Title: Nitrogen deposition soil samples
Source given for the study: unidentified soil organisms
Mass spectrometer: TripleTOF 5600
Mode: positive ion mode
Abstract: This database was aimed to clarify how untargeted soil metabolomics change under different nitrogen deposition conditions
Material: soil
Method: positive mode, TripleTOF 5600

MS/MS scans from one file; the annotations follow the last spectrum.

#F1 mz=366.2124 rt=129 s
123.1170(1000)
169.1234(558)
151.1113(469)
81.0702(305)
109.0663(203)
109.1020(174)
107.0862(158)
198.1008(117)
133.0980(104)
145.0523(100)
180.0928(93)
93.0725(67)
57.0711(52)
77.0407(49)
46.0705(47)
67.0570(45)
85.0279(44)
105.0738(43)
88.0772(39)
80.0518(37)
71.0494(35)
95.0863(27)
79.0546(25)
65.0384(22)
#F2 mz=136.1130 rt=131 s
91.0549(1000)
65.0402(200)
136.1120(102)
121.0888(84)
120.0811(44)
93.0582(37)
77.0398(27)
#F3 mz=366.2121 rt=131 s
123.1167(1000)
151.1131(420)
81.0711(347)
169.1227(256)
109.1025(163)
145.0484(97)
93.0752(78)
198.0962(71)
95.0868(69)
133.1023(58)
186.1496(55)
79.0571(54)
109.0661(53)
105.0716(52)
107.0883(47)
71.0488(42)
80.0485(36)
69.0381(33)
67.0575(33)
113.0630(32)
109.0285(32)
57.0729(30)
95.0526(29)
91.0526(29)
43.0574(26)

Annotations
F1 (366.2124): Likely formula C16H28O8 ([M+NH4]+, ion C16H32NO8+). (p = 0.93).
Annotated peaks: 57.0711: C4H9+; 81.0702: C6H9+; 85.0279: C4H5O2+; 107.0862: C8H11+; 109.0663: C7H9O+; 109.1020: C8H13+; 123.1170: C9H15+; 151.1113: C10H15O+; 169.1234: C10H17O2+ (C6H15NO6 lost)
F2 (136.1130): Ion formula C9H14N+; adduct and structure open. Class: Benzene and substituted derivatives. (p = 1.00).
Annotated peaks: 65.0402: C5H5+ (C4H9N lost); 91.0549: C7H7+ (C2H7N lost); 120.0811: C8H10N+ (CH4 lost); 136.1120: C9H14N+ precursor
F3 (366.2121): Likely formula C16H28O8 ([M+NH4]+, ion C16H32NO8+). (p = 0.92).
Annotated peaks: 71.0488: C4H7O+; 81.0711: C6H9+; 95.0868: C7H11+; 105.0716: C8H9+; 109.0661: C7H9O+; 109.1025: C8H13+; 123.1167: C9H15+; 133.1023: C10H13+; 145.0484: C6H9O4+; 151.1131: C10H15O+; 169.1227: C10H17O2+ (C6H15NO6 lost); 186.1496: C10H20NO2+ (C6H12O6 lost); 198.0962: C6H16NO6+ (C10H16O2 lost)
